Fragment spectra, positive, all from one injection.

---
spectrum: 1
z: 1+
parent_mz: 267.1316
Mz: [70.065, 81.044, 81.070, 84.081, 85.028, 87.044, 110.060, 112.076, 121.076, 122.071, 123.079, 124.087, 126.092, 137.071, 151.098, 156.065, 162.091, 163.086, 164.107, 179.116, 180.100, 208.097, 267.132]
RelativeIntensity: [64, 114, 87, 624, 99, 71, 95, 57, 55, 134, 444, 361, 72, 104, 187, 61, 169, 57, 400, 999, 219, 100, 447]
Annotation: C11H20N2NaO4+; most likely C11H20N2O4 as [M+Na]+. No structure assigned. Likely class: Carboxylic acids and derivatives. Estimated probability 0.93. It comes off at 136 s.
Peaks:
  267.132: precursor
  208.097: C11H14NO3+
  180.100: C8H15NNaO2+
  179.116: C8H16N2NaO+
  164.107: C10H14NO+
  163.086: C9H11N2O+
  162.091: C10H12NO+
  156.065: C7H10NO3+
  137.071: C7H9N2O+
  121.076: C7H9N2+
  112.076: C6H10NO+
  110.060: C6H8NO+
  87.044: C4H7O2+
  85.028: C4H5O2+
  84.081: C5H10N+
  81.070: C6H9+
  81.044: C4H5N2+
  70.065: C4H8N+
Candidates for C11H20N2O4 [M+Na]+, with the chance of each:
  CC(=O)NCCCCCC(NC(C)=O)C(=O)O (in silico) 0.08
  CC(=O)NC(CCCCN(C)C(C)=O)C(=O)O (in silico) 0.07
  none of these 0.85

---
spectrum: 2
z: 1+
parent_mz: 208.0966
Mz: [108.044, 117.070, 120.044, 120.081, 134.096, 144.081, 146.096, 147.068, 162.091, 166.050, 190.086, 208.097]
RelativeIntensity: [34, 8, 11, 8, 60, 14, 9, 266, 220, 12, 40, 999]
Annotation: C11H14NO3+; most likely C11H13NO3 as [M+H]+. No structure assigned. Estimated probability 0.93. It comes off at 139 s.
Peaks:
  208.097: precursor
  190.086: C11H12NO2+
  166.050: C8H8NO3+
  162.091: C10H12NO+
  147.068: C9H9NO+•
  144.081: C10H10N+
  134.096: C9H12N+
  120.044: C7H6NO+
  108.044: C6H6NO+

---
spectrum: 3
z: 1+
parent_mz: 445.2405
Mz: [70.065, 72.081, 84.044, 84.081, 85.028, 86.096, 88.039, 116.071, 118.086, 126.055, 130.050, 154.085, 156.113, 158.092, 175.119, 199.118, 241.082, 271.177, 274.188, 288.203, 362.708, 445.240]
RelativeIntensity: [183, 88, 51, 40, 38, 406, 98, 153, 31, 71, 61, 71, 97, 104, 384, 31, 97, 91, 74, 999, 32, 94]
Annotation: C18H33N6O7+; most likely C18H32N6O7 as [M+H]+. No structure assigned. Estimated probability 0.95. It comes off at 136 s.
Peaks:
  445.240: precursor
  288.203: C12H26N5O3+
  271.177: C12H23N4O3+
  175.119: C6H15N4O2+
  158.092: C6H12N3O2+
  156.113: C7H14N3O+
  154.085: C8H12NO2+
  130.050: C5H8NO3+
  126.055: C6H8NO2+
  116.071: C5H10NO2+
  88.039: C3H6NO2+
  86.096: C5H12N+
  84.044: C4H6NO+
  72.081: C4H10N+
  70.065: C4H8N+

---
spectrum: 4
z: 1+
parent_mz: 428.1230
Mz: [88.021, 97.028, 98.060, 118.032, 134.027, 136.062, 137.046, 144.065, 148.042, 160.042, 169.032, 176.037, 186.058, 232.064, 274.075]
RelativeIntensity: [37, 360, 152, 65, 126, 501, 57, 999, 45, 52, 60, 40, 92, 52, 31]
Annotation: C16H22N5O7S+; most likely C16H21N5O7S as [M+H]+. No structure assigned. Estimated probability 0.95. It comes off at 123 s.
Peaks:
  186.058: C8H12NO2S+
  169.032: C8H9O2S+
  160.042: C6H10NO2S+
  148.042: C5H10NO2S+
  144.065: C6H10NO3+
  137.046: C5H5N4O+
  136.062: C5H6N5+
  134.027: C4H8NO2S+
  118.032: C4H8NOS+
  98.060: C5H8NO+
  97.028: C5H5O2+
Candidates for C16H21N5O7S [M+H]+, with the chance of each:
  CC(=O)NC(CCSCC1OC(n2cnc3c(O)ncnc32)C(O)C1O)C(=O)O (in silico) 0.22
  none of these 0.78

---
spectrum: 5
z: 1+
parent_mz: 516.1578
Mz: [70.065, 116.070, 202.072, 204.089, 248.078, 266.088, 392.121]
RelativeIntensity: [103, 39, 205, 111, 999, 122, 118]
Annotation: Unknown. It comes off at 131 s.

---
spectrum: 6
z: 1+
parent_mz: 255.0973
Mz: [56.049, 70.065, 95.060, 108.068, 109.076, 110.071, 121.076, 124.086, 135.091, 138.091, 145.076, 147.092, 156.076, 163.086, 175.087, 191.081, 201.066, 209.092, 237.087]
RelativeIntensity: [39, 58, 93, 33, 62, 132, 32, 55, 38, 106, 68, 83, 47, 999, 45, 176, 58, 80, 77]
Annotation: The ion is C11H15N2O5+. Estimated probability 1.00. It comes off at 141 s.
Peaks:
  237.087: C11H13N2O4+
  209.092: C10H13N2O3+
  201.066: C11H9N2O2+
  191.081: C10H11N2O2+
  175.087: C10H11N2O+
  163.086: C9H11N2O+
  147.092: C9H11N2+
  145.076: C9H9N2+
  138.091: C8H12NO+
  109.076: C6H9N2+
  95.060: C5H7N2+
  70.065: C4H8N+

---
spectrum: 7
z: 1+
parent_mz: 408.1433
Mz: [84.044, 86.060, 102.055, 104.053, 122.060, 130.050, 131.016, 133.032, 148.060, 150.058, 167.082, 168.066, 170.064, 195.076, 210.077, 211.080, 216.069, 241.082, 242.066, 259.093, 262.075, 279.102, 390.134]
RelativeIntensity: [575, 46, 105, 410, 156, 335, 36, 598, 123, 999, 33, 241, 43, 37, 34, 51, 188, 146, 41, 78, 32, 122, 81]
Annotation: C15H26N3O8S+; most likely C15H25N3O8S as [M+H]+. No structure assigned. Estimated probability 1.00. It comes off at 120 s.
Peaks:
  390.134: C15H24N3O7S+
  242.066: C10H12NO6+
  241.082: C10H13N2O5+
  216.069: C9H14NO3S+
  170.064: C8H12NOS+
  168.066: C8H10NO3+
  150.058: C5H12NO2S+
  148.060: C5H10NO4+
  133.032: C5H9O2S+
  130.050: C5H8NO3+
  122.060: C7H8NO+
  104.053: C4H10NS+
  102.055: C4H8NO2+
  86.060: C4H8NO+
  84.044: C4H6NO+
Candidates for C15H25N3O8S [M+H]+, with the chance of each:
  gamma-Glutamyl-gamma-glutamyl-methionine, CSCCC(NC(=O)CCC(NC(=O)CCC(N)C(=O)O)C(=O)O)C(=O)O 0.23
  CSCCC(NC(=O)CCC(N)C(=O)NC(CCC(=O)O)C(=O)O)C(=O)O (in silico) 0.03
  none of these 0.74

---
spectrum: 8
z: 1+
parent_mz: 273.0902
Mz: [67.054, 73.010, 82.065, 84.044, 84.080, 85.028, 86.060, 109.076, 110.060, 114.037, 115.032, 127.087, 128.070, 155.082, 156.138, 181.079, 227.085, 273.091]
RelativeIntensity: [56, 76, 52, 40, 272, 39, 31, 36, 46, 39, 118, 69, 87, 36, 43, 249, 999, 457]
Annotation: The ion is C11H17N2O4S+. Estimated probability 0.94. It comes off at 121 s.
Peaks:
  273.091: precursor
  227.085: C10H15N2O2S+
  181.079: C9H13N2S+
  128.070: C6H10NO2+
  127.087: C6H11N2O+
  115.032: C4H7N2S+
  110.060: C6H8NO+
  84.080: C5H10N+
  84.044: C4H6NO+
  82.065: C5H8N+
  73.010: C3H5S+
  67.054: C5H7+

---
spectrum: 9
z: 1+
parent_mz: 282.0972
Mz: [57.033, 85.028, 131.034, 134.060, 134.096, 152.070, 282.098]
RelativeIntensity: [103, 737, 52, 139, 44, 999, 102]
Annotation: The ion is C13H16NO6+. Estimated probability 0.94. It comes off at 121 s.
Peaks:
  282.098: precursor
  152.070: C8H10NO2+
  134.096: C9H12N+
  134.060: C8H8NO+
  131.034: C5H7O4+
  85.028: C4H5O2+
  57.033: C3H5O+

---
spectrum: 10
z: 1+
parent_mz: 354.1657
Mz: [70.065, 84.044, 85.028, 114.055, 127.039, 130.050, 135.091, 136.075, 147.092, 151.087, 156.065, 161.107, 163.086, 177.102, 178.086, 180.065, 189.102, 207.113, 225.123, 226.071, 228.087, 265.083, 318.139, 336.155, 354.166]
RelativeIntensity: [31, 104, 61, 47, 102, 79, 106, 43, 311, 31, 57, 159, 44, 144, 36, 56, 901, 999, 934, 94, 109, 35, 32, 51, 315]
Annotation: Tentative composition C16H24N3O6+. Another ion of the same compound would help confirm this. Estimated probability 0.81. It comes off at 126 s.
Peaks:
  354.166: precursor
  336.155: C16H22N3O5+
  228.087: C10H14NO5+
  226.071: C10H12NO5+
  225.123: C11H17N2O3+
  207.113: C11H15N2O2+
  189.102: C11H13N2O+
  180.065: C9H10NO3+
  177.102: C10H13N2O+
  163.086: C9H11N2O+
  161.107: C10H13N2+
  156.065: C7H10NO3+
  147.092: C9H11N2+
  136.075: C8H10NO+
  135.091: C8H11N2+
  130.050: C5H8NO3+
  127.039: C6H7O3+
  114.055: C5H8NO2+
  85.028: C4H5O2+
  84.044: C4H6NO+

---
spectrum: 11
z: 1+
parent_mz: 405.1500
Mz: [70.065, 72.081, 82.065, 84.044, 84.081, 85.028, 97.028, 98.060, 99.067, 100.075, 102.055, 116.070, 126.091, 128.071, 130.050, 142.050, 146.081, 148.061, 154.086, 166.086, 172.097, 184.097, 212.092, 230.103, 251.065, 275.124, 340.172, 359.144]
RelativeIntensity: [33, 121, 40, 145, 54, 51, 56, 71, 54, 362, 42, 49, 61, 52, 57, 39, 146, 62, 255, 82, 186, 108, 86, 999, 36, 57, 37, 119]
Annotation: C16H25N2O10+; most likely C16H24N2O10 as [M+H]+. No structure assigned. Likely class: Carboxylic acids and derivatives. Estimated probability 0.83. It comes off at 136 s.
Peaks:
  359.144: C15H23N2O8+
  275.124: C11H19N2O6+
  230.103: C10H16NO5+
  184.097: C9H14NO3+
  172.097: C8H14NO3+
  166.086: C9H12NO2+
  154.086: C8H12NO2+
  148.061: C5H10NO4+
  146.081: C6H12NO3+
  130.050: C5H8NO3+
  128.071: C6H10NO2+
  126.091: C7H12NO+
  116.070: C5H10NO2+
  102.055: C4H8NO2+
  100.075: C5H10NO+
  98.060: C5H8NO+
  97.028: C5H5O2+
  85.028: C4H5O2+
  84.081: C5H10N+
  84.044: C4H6NO+
  72.081: C4H10N+

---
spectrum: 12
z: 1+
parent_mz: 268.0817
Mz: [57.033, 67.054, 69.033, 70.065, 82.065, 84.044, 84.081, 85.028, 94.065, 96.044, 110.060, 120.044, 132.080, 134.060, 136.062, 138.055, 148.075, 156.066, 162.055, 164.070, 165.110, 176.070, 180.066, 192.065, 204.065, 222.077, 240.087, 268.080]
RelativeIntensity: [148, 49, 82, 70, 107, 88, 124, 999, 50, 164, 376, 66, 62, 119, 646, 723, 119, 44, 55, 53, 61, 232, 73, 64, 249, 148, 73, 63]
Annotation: The ion is C12H14NO6+. Estimated probability 0.95. It comes off at 132 s.
Peaks:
  268.080: precursor
  240.087: C11H14NO5+
  204.065: C11H10NO3+
  192.065: C10H10NO3+
  180.066: C9H10NO3+
  176.070: C10H10NO2+
  164.070: C9H10NO2+
  162.055: C9H8NO2+
  156.066: C7H10NO3+
  148.075: C9H10NO+
  138.055: C7H8NO2+
  134.060: C8H8NO+
  132.080: C9H10N+
  120.044: C7H6NO+
  110.060: C6H8NO+
  96.044: C5H6NO+
  94.065: C6H8N+
  85.028: C4H5O2+
  84.081: C5H10N+
  84.044: C4H6NO+
  82.065: C5H8N+
  70.065: C4H8N+
  69.033: C4H5O+
  67.054: C5H7+
  57.033: C3H5O+

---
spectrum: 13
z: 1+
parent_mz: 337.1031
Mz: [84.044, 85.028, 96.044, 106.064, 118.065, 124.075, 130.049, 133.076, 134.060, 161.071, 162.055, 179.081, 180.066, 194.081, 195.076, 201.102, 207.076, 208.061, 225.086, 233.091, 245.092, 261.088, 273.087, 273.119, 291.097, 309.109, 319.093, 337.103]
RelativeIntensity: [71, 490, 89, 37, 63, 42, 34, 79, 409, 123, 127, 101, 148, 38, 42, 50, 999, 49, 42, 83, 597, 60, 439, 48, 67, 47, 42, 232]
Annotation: The ion is C15H17N2O7+. Estimated probability 0.99. It comes off at 125 s.
Peaks:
  337.103: precursor
  319.093: C15H15N2O6+
  309.109: C14H17N2O6+
  291.097: C14H15N2O5+
  273.087: C14H13N2O4+
  245.092: C13H13N2O3+
  233.091: C12H13N2O3+
  225.086: C10H13N2O4+
  208.061: C10H10NO4+
  207.076: C10H11N2O3+
  201.102: C12H13N2O+
  195.076: C9H11N2O3+
  180.066: C9H10NO3+
  179.081: C9H11N2O2+
  162.055: C9H8NO2+
  161.071: C9H9N2O+
  134.060: C8H8NO+
  133.076: C8H9N2+
  124.075: C7H10NO+
  118.065: C8H8N+
  96.044: C5H6NO+
  85.028: C4H5O2+
  84.044: C4H6NO+

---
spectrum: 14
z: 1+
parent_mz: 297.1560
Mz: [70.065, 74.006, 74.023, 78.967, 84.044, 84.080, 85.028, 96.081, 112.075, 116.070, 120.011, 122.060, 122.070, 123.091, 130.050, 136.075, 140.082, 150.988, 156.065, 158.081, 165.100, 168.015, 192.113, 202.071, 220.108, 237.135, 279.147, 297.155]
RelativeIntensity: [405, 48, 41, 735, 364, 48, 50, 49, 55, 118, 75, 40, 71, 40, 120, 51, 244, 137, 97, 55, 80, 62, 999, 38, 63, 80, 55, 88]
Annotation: C13H21N4O4+; most likely C13H20N4O4 as [M+H]+. No structure assigned. Likely class: Carboxylic acids and derivatives. Estimated probability 0.90. It comes off at 130 s.
Peaks:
  297.155: precursor
  237.135: C11H17N4O2+
  220.108: C11H14N3O2+
  192.113: C10H14N3O+
  158.081: C7H12NO3+
  156.065: C7H10NO3+
  140.082: C6H10N3O+
  136.075: C8H10NO+
  130.050: C5H8NO3+
  122.070: C6H8N3+
  116.070: C5H10NO2+
  112.075: C6H10NO+
  96.081: C6H10N+
  85.028: C4H5O2+
  84.080: C5H10N+
  84.044: C4H6NO+
  74.023: C2H4NO2+
  70.065: C4H8N+
Candidates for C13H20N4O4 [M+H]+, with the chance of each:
  CC(=O)NC(CCCNc1nc(C)c(O)c(C)n1)C(=O)O (in silico) 0.12
  CC(=O)NC(CCCNc1nc(C)cc(CO)n1)C(=O)O (in silico) 0.08
  none of these 0.80

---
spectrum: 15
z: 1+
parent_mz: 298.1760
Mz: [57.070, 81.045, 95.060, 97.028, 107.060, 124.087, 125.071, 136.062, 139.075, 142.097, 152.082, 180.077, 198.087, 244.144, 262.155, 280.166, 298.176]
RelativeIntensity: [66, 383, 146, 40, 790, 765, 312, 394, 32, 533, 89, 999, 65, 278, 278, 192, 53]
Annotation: C14H24N3O4+; most likely C14H23N3O4 as [M+H]+. No structure assigned. Estimated probability 0.76. It comes off at 139 s.
Peaks:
  298.176: precursor
  280.166: C14H22N3O3+
  262.155: C14H20N3O2+
  244.144: C14H18N3O+
  198.087: C8H12N3O3+
  180.077: C8H10N3O2+
  152.082: C7H10N3O+
  142.097: C6H12N3O+
  125.071: C6H9N2O+
  124.087: C6H10N3+
  107.060: C6H7N2+
  97.028: C5H5O2+
  95.060: C5H7N2+
  81.045: C4H5N2+
  57.070: C4H9+

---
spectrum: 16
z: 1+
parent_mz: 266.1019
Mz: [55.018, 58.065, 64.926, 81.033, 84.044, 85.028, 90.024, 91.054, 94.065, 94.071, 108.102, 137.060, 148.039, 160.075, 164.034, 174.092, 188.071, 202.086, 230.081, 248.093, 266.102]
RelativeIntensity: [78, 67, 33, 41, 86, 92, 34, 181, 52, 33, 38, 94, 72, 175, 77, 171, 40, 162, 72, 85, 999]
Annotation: The ion is C13H16NO5+. Estimated probability 0.98. It comes off at 138 s.
Peaks:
  266.102: precursor
  230.081: C13H12NO3+
  202.086: C12H12NO2+
  188.071: C11H10NO2+
  174.092: C11H12NO+
  164.034: C8H6NO3+
  160.075: C10H10NO+
  148.039: C8H6NO2+
  137.060: C8H9O2+
  94.065: C6H8N+
  91.054: C7H7+
  85.028: C4H5O2+
  84.044: C4H6NO+
  81.033: C5H5O+
  58.065: C3H8N+
  55.018: C3H3O+

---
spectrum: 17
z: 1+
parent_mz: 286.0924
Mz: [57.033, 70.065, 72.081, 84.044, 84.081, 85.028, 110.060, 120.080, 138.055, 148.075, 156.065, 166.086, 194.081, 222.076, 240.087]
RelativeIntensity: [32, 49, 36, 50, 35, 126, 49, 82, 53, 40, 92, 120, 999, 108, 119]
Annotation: C12H16NO7+; most likely C12H15NO7 as [M+H]+. No structure assigned. Estimated probability 0.86. It comes off at 125 s.
Peaks:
  240.087: C11H14NO5+
  222.076: C11H12NO4+
  194.081: C10H12NO3+
  166.086: C9H12NO2+
  156.065: C7H10NO3+
  148.075: C9H10NO+
  138.055: C7H8NO2+
  120.080: C8H10N+
  110.060: C6H8NO+
  85.028: C4H5O2+
  84.044: C4H6NO+
  70.065: C4H8N+

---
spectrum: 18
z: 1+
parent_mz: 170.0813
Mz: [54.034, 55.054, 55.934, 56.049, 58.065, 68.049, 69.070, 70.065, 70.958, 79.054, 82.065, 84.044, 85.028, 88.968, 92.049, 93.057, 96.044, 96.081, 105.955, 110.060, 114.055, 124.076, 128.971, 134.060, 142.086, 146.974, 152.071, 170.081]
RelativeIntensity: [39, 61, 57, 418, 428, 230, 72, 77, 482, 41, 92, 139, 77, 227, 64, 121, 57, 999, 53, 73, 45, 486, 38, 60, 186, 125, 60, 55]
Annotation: The ion is C8H12NO3+. Estimated probability 0.99. It comes off at 119 s.
Peaks:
  170.081: precursor
  152.071: C8H10NO2+
  142.086: C7H12NO2+
  134.060: C8H8NO+
  124.076: C7H10NO+
  114.055: C5H8NO2+
  110.060: C6H8NO+
  96.081: C6H10N+
  96.044: C5H6NO+
  93.057: C6H7N+•
  92.049: C6H6N+
  85.028: C4H5O2+
  84.044: C4H6NO+
  82.065: C5H8N+
  79.054: C6H7+
  70.065: C4H8N+
  69.070: C5H9+
  68.049: C4H6N+
  58.065: C3H8N+
  56.049: C3H6N+
  55.054: C4H7+

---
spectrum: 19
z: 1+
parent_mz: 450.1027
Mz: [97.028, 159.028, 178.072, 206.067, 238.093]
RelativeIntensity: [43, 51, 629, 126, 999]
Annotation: The ion is C14H21N5O10P+. Estimated probability 0.94. It comes off at 124 s.
Peaks:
  238.093: C9H12N5O3+
  206.067: C8H8N5O2+
  178.072: C7H8N5O+
  159.028: C6H7O5+
  97.028: C5H5O2+

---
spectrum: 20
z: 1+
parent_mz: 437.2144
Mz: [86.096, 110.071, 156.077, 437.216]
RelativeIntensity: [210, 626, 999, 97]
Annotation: The ion is C19H29N6O6+. Estimated probability 0.96. It comes off at 119 s.
Peaks:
  437.216: precursor
  156.077: C6H10N3O2+
  110.071: C5H8N3+
  86.096: C5H12N+

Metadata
Organism: Amycolatopsis japonicum
MS platform: Orbitrap ID-X
Preparation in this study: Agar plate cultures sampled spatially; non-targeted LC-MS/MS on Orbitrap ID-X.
Setting: agar plate
Title: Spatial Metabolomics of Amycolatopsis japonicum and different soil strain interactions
